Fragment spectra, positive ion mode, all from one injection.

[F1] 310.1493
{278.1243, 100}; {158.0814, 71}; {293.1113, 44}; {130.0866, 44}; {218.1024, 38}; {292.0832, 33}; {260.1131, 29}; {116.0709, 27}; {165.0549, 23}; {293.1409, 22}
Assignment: Ion C12H24NO8+, likely [M+H]+ of C12H23NO8; structure open. It comes off at 46 s.
Peak assignments: 278.1243 C11H20NO7+ (loss of CH4O); 260.1131 C11H18NO6+ (loss of CH6O2); 218.1024 C9H16NO5+ (loss of C3H8O3); 165.0549 C9H9O3+ (loss of C3H15NO5); 158.0814 C7H12NO3+ (loss of C5H12O5); 130.0866 C6H12NO2+ (loss of C6H12O6); 116.0709 C5H10NO2+ (loss of C7H14O6)

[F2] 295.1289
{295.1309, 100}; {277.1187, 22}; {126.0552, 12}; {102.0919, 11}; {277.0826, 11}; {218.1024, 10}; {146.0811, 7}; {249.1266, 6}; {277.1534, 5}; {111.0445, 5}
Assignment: The ion is C14H19N2O5+. It comes off at 59 s.
Peak assignments: 295.1309 C14H19N2O5+ (precursor); 277.1187 C14H17N2O4+ (loss of H2O); 218.1024 C9H16NO5+ (loss of C5H3N); 146.0811 C6H12NO3+ (loss of C8H7NO2); 126.0552 C6H8NO2+ (loss of C8H11NO3); 111.0445 C6H7O2+ (loss of C8H12N2O3); 102.0919 C5H12NO+ (loss of C9H7NO4)

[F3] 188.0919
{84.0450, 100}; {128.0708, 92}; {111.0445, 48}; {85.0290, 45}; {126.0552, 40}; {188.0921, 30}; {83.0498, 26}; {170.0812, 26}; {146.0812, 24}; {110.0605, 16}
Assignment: The ion is C8H14NO4+. It comes off at 54 s.
Peak assignments: 188.0921 C8H14NO4+ (precursor); 170.0812 C8H12NO3+ (loss of H2O); 146.0812 C6H12NO3+ (loss of C2H2O); 128.0708 C6H10NO2+ (loss of C2H4O2); 126.0552 C6H8NO2+ (loss of C2H6O2); 111.0445 C6H7O2+ (loss of C2H7NO2); 110.0605 C6H8NO+ (loss of C2H6O3); 85.0290 C4H5O2+ (loss of C4H9NO2); 84.0450 C4H6NO+ (loss of C4H8O3); 83.0498 C5H7O+ (loss of C3H7NO3)

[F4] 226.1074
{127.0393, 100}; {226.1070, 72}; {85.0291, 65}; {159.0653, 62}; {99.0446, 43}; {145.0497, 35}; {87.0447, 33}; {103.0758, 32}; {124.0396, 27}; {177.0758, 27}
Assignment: Formula only (level 4): C11H15NO4, [M+H]+. It comes off at 54 s.
Peak assignments: 226.1070 C11H16NO4+ (precursor); 159.0653 C7H11O4+ (loss of C4H5N); 145.0497 C6H9O4+ (loss of C5H7N); 127.0393 C6H7O3+ (loss of C5H9NO); 124.0396 C6H6NO2+ (loss of C5H10O2); 103.0758 C5H11O2+ (loss of C6H5NO2); 99.0446 C5H7O2+ (loss of C6H9NO2); 87.0447 C4H7O2+ (loss of C7H9NO2); 85.0291 C4H5O2+ (loss of C7H11NO2)

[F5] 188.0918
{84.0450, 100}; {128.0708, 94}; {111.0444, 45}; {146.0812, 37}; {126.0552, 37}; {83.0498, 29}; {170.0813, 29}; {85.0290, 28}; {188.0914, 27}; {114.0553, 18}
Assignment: The ion is C8H14NO4+. Class: Organooxygen compounds. Possibly formed in the source. It comes off at 60 s.
Peak assignments: 188.0914 C8H14NO4+ (precursor); 170.0813 C8H12NO3+ (loss of H2O); 146.0812 C6H12NO3+ (loss of C2H2O); 128.0708 C6H10NO2+ (loss of C2H4O2); 126.0552 C6H8NO2+ (loss of C2H6O2); 114.0553 C5H8NO2+ (loss of C3H6O2); 111.0444 C6H7O2+ (loss of C2H7NO2); 85.0290 C4H5O2+ (loss of C4H9NO2); 84.0450 C4H6NO+ (loss of C4H8O3); 83.0498 C5H7O+ (loss of C3H7NO3)

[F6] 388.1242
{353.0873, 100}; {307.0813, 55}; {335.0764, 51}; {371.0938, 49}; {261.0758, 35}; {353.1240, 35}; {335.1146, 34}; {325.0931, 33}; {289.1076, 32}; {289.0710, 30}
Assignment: Ion C16H22NO10+, likely [M+NH4]+ of C16H18O10; structure open. It comes off at 60 s.
Peak assignments: 353.0873 C16H17O9+ (loss of H2O + NH3); 335.0764 C16H15O8+ (loss of 2 H2O + NH3); 325.0931 C15H17O8+ (loss of CH5NO2); 307.0813 C15H15O7+ (loss of CH7NO3); 289.0710 C15H13O6+ (loss of CH9NO4); 261.0758 C14H13O5+ (loss of C2H9NO5)

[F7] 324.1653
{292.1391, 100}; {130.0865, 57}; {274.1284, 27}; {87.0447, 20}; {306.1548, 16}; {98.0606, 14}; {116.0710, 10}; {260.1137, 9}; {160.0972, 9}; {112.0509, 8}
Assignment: The ion is C13H26NO8+. Class: Organooxygen compounds. It comes off at 51 s.
Peak assignments: 306.1548 C13H24NO7+ (loss of H2O); 292.1391 C12H22NO7+ (loss of CH4O); 274.1284 C12H20NO6+ (loss of CH6O2); 260.1137 C11H18NO6+ (loss of C2H8O2); 160.0972 C7H14NO3+ (loss of C6H12O5); 130.0865 C6H12NO2+ (loss of C7H14O6); 116.0710 C5H10NO2+; 98.0606 C5H8NO+; 87.0447 C4H7O2+

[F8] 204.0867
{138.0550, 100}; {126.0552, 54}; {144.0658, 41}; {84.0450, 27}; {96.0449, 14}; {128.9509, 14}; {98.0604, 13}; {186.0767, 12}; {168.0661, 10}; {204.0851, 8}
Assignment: The ion is C8H14NO5+. Possibly formed in the source. It comes off at 48 s.
Peak assignments: 204.0851 C8H14NO5+ (precursor); 186.0767 C8H12NO4+ (loss of H2O); 168.0661 C8H10NO3+ (loss of 2 H2O); 144.0658 C6H10NO3+ (loss of C2H4O2); 138.0550 C7H8NO2+ (loss of CH6O3); 126.0552 C6H8NO2+ (loss of C2H6O3); 98.0604 C5H8NO+ (loss of C3H6O4); 96.0449 C5H6NO+ (loss of C3H8O4); 84.0450 C4H6NO+ (loss of C4H8O4)

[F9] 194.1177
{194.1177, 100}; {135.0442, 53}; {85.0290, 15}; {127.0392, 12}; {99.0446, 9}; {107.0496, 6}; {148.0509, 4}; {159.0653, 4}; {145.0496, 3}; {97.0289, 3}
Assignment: The ion is C11H16NO2+. It comes off at 56 s.
Peak assignments: 194.1177 C11H16NO2+ (precursor); 135.0442 C8H7O2+ (loss of C3H9N); 107.0496 C7H7O+ (loss of C4H9NO); 99.0446 C5H7O2+ (loss of C6H9N); 97.0289 C5H5O2+ (loss of C6H11N); 85.0290 C4H5O2+ (loss of C7H11N)

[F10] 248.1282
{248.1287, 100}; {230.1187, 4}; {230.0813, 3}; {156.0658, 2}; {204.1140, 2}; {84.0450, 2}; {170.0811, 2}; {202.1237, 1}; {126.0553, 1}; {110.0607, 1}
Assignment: The ion is C14H18NO3+. It comes off at 63 s.
Chance of each structure for C14H17NO3 [M+H]+: 7% O=C1C=C2C(CCN3C(=O)CC4CCCCC243)O1; 3% 4-(4-butylanilino)-4-oxobut-2-enoic acid, CCCCc1ccc(NC(=O)C=CC(=O)O)cc1; 90% not listed
Peak assignments: 248.1287 C14H18NO3+ (precursor); 230.1187 C14H16NO2+ (loss of H2O); 202.1237 C13H16NO+ (loss of CH2O2); 170.0811 C8H12NO3+ (loss of C6H6); 156.0658 C7H10NO3+ (loss of C7H8); 126.0553 C6H8NO2+ (loss of C8H10O); 110.0607 C6H8NO+ (loss of C8H10O2); 84.0450 C4H6NO+ (loss of C10H12O2)

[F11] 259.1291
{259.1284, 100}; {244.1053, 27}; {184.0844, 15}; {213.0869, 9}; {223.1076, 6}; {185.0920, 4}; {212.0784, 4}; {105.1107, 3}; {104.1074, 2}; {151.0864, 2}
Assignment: Ion C11H19N2O5+, likely [M+H]+ of C11H18N2O5; structure open. It comes off at 38 s.
Chance of each structure for C11H18N2O5 [M+H]+: 29% aplysiapalythine C, CN=C1CC(O)(CO)CC(NCC(=O)O)=C1OC; 6% COC1=C(NC=C(O)CO)CC(O)(CO)CC1=N (in silico); 65% not listed
Peak assignments: 259.1284 C11H19N2O5+ (precursor); 244.1053 C10H16N2O5+•; 223.1076 C11H15N2O3+ (loss of 2 H2O); 213.0869 C9H13N2O4+ (loss of C2H6O); 185.0920 C8H13N2O3+ (loss of C3H6O2); 184.0844 C8H12N2O3+•; 151.0864 C8H11N2O+ (loss of C3H8O4); 104.1074 C5H14NO+ (loss of C6H5NO4)

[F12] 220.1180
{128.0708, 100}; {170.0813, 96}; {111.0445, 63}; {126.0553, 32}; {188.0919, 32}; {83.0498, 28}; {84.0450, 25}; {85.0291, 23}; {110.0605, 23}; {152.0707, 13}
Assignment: Ion C9H18NO5+, likely [M+H]+ of C9H17NO5; structure open. It comes off at 59 s.
Peak assignments: 188.0919 C8H14NO4+ (loss of CH4O); 170.0813 C8H12NO3+ (loss of CH6O2); 152.0707 C8H10NO2+ (loss of CH8O3); 128.0708 C6H10NO2+ (loss of C3H8O3); 126.0553 C6H8NO2+ (loss of C3H10O3); 111.0445 C6H7O2+ (loss of C3H11NO3); 110.0605 C6H8NO+ (loss of C3H10O4); 85.0291 C4H5O2+ (loss of C5H13NO3); 84.0450 C4H6NO+ (loss of C5H12O4); 83.0498 C5H7O+ (loss of C4H11NO4)

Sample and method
Source given for the study: environmental samples
Instrument: Q Exactive
Preparation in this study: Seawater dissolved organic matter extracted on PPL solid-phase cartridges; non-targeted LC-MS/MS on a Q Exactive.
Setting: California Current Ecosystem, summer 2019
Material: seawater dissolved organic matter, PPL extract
Extract: PPL solid-phase extraction
Title: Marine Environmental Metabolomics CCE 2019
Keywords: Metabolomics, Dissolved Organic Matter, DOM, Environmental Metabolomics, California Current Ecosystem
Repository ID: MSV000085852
